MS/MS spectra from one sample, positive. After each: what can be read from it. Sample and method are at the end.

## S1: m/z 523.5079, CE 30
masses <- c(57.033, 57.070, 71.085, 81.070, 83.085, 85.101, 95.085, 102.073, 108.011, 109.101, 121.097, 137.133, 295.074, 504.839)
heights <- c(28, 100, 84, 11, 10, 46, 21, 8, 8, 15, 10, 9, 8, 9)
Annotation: Best ion formula, uncertain: C34H67O3+. RT 1588 s.
Peak assignments: 57.033 C3H5O+ | 57.070 C4H9+ | 71.085 C5H11+ | 81.070 C6H9+ | 83.085 C6H11+ | 85.101 C6H13+ | 95.085 C7H11+ | 109.101 C8H13+

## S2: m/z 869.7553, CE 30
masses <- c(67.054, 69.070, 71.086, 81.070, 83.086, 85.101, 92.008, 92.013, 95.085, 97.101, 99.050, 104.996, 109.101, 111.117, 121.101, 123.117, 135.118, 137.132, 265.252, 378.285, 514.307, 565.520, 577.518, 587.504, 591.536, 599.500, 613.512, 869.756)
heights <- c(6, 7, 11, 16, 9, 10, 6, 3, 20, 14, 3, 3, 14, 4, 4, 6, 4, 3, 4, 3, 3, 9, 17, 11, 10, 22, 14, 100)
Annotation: Best ion formula, uncertain: C54H102NaO6+. RT 1588 s.
Peak assignments: 67.054 C5H7+ | 69.070 C5H9+ | 71.086 C5H11+ | 81.070 C6H9+ | 83.086 C6H11+ | 85.101 C6H13+ | 95.085 C7H11+ | 97.101 C7H13+ | 109.101 C8H13+ | 111.117 C8H15+ | 121.101 C9H13+ | 123.117 C9H15+ | 137.132 C10H17+ | 265.252 C18H33O+ | 577.518 C37H69O4+ | 599.500 C37H68NaO4+ | 869.756 C54H102NaO6+ (precursor)

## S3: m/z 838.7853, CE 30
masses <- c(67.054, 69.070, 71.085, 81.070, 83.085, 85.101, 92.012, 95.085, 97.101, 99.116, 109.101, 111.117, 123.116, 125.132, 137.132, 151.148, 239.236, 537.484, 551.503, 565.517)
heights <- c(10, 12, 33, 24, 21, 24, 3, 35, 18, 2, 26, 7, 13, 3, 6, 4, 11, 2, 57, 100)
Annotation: Lipid: TG 49:0 (C52H100O6, [M+NH4]+). RT 1590 s.
Peak assignments: 67.054 C5H7+ | 69.070 C5H9+ | 71.085 C5H11+ | 81.070 C6H9+ | 83.085 C6H11+ | 85.101 C6H13+ | 95.085 C7H11+ | 97.101 C7H13+ | 109.101 C8H13+ | 111.117 C8H15+ | 123.116 C9H15+ | 137.132 C10H17+ | 239.236 C16H31O+ | 551.503 C35H67O4+ | 565.517 C36H69O4+

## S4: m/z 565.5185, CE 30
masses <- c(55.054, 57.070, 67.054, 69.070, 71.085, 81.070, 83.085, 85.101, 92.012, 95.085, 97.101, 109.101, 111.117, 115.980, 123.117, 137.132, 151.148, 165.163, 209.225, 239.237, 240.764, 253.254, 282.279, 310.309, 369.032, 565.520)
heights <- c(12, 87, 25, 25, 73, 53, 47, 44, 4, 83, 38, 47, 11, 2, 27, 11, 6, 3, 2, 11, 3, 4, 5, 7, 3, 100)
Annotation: Ion formula C36H69O4+; adduct and structure open. RT 1593 s.
Peak assignments: 55.054 C4H7+ | 57.070 C4H9+ | 67.054 C5H7+ | 69.070 C5H9+ | 71.085 C5H11+ | 81.070 C6H9+ | 83.085 C6H11+ | 85.101 C6H13+ | 95.085 C7H11+ | 97.101 C7H13+ | 109.101 C8H13+ | 111.117 C8H15+ | 123.117 C9H15+ | 137.132 C10H17+ | 151.148 C11H19+ | 239.237 C16H31O+ | 565.520 C36H69O4+ (precursor)

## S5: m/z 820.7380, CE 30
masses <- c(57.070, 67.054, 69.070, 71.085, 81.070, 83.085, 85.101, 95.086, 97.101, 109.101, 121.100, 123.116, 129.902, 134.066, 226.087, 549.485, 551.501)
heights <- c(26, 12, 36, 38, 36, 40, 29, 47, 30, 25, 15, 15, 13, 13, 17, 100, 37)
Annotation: C51H98NO6+; most likely C51H94O6 as [M+NH4]+. No structure assigned. RT 1595 s.
Peak assignments: 57.070 C4H9+ | 67.054 C5H7+ | 69.070 C5H9+ | 71.085 C5H11+ | 81.070 C6H9+ | 83.085 C6H11+ | 85.101 C6H13+ | 95.086 C7H11+ | 97.101 C7H13+ | 109.101 C8H13+ | 121.100 C9H13+ | 123.116 C9H15+ | 549.485 C35H65O4+ | 551.501 C35H67O4+

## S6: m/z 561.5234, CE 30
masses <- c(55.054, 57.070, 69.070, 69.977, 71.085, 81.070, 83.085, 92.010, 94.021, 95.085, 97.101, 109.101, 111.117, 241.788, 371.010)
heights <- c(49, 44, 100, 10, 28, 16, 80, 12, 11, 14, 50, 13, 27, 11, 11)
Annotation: Best ion formula, uncertain: C37H69O3+. This ion alone may not settle the call. RT 1597 s.
Peak assignments: 55.054 C4H7+ | 57.070 C4H9+ | 69.070 C5H9+ | 71.085 C5H11+ | 81.070 C6H9+ | 83.085 C6H11+ | 95.085 C7H11+ | 97.101 C7H13+ | 109.101 C8H13+ | 111.117 C8H15+

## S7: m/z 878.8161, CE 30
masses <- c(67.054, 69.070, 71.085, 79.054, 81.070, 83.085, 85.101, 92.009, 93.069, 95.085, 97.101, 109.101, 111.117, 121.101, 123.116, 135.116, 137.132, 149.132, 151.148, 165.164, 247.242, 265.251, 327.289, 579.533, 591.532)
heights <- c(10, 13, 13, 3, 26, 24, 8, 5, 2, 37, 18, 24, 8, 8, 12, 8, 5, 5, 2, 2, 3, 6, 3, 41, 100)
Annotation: [M+NH4]+ of TG 52:1, C55H104O6 (rule-based lipid annotation). RT 1599 s.
Peak assignments: 67.054 C5H7+ | 69.070 C5H9+ | 71.085 C5H11+ | 81.070 C6H9+ | 83.085 C6H11+ | 85.101 C6H13+ | 95.085 C7H11+ | 97.101 C7H13+ | 109.101 C8H13+ | 111.117 C8H15+ | 121.101 C9H13+ | 123.116 C9H15+ | 135.116 C10H15+ | 137.132 C10H17+ | 149.132 C11H17+ | 579.533 C37H71O4+ | 591.532 C38H71O4+

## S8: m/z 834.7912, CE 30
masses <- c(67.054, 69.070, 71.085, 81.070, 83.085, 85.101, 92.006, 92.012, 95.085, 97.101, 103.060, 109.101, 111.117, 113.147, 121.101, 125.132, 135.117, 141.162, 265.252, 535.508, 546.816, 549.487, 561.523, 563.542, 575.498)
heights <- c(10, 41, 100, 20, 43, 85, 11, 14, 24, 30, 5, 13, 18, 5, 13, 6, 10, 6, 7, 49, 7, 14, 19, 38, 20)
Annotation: C53H104NO5+; most likely C53H100O5 as [M+NH4]+. No structure assigned. RT 1603 s.
Peak assignments: 67.054 C5H7+ | 69.070 C5H9+ | 71.085 C5H11+ | 81.070 C6H9+ | 83.085 C6H11+ | 85.101 C6H13+ | 95.085 C7H11+ | 97.101 C7H13+ | 109.101 C8H13+ | 111.117 C8H15+ | 121.101 C9H13+ | 125.132 C9H17+ | 135.117 C10H15+ | 265.252 C18H33O+ | 535.508 C35H67O3+ | 549.487 C35H65O4+ | 561.523 C37H69O3+

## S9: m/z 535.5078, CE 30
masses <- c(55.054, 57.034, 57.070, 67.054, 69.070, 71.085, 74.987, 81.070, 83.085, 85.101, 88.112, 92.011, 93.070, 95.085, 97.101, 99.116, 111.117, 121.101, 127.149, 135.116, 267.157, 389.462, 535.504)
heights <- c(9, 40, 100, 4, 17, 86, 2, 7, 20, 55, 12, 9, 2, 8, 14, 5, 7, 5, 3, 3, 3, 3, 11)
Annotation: Level 4: C35H67O3+. May be an in-source fragment of S8. RT 1604 s.
Peak assignments: 55.054 C4H7+ | 57.034 C3H5O+ | 57.070 C4H9+ | 67.054 C5H7+ | 69.070 C5H9+ | 71.085 C5H11+ | 81.070 C6H9+ | 83.085 C6H11+ | 85.101 C6H13+ | 95.085 C7H11+ | 97.101 C7H13+ | 99.116 C7H15+ | 111.117 C8H15+ | 121.101 C9H13+ | 535.504 C35H67O3+ (precursor)

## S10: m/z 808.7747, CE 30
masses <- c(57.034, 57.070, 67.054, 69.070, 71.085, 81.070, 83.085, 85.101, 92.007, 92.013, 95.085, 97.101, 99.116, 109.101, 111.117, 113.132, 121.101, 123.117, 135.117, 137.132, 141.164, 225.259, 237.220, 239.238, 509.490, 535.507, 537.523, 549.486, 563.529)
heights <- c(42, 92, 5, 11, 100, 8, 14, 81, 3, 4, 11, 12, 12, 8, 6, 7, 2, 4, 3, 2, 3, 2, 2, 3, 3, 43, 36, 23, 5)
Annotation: C51H102NO5+; most likely C51H98O5 as [M+NH4]+. No structure assigned. RT 1606 s.
Peak assignments: 57.034 C3H5O+ | 57.070 C4H9+ | 67.054 C5H7+ | 69.070 C5H9+ | 71.085 C5H11+ | 81.070 C6H9+ | 83.085 C6H11+ | 85.101 C6H13+ | 95.085 C7H11+ | 97.101 C7H13+ | 99.116 C7H15+ | 109.101 C8H13+ | 111.117 C8H15+ | 113.132 C8H17+ | 123.117 C9H15+ | 535.507 C35H67O3+ | 537.523 C35H69O3+

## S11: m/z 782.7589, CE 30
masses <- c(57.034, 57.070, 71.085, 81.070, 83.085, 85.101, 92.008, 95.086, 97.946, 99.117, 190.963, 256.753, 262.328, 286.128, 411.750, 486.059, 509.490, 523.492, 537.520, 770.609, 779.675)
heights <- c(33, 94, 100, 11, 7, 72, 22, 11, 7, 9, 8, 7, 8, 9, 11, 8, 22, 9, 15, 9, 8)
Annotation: C49H100NO5+; most likely C49H96O5 as [M+NH4]+. No structure assigned. Class: Glycerolipids. RT 1608 s.
Peak assignments: 57.034 C3H5O+ | 57.070 C4H9+ | 71.085 C5H11+ | 81.070 C6H9+ | 83.085 C6H11+ | 85.101 C6H13+ | 95.086 C7H11+ | 99.117 C7H15+ | 509.490 C33H65O3+

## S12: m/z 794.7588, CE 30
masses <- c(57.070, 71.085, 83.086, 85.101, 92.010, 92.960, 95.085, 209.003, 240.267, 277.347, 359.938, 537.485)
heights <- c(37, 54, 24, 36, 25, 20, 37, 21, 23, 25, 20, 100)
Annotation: C50H100NO5+; most likely C50H96O5 as [M+NH4]+. No structure assigned. Class: Glycerolipids. RT 1612 s.
Peak assignments: 57.070 C4H9+ | 71.085 C5H11+ | 83.086 C6H11+ | 85.101 C6H13+ | 95.085 C7H11+ | 537.485 C34H65O4+

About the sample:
Organism or sample type: Mus musculus
MS platform: Thermo Q Exactive Orbitrap
Preparation in this study: Modified Folch extraction (methanol/chloroform/water 5:5:2) with internal standards; UHPLC on Accucore C30 column, Q Exactive Orbitrap, positive mode, full MS 200-2000 m/z with data-dependent MS2.
This injection: genotype: wild type; strain: 3T3-L1; time: 96 h; treatment: branched-chain fatty acid mix (iso-FA 16:0, iso-FA 17:0, anteiso-FA 17:0); material: differentiated adipocytes (cultured cells); dose: 100 uM
Project: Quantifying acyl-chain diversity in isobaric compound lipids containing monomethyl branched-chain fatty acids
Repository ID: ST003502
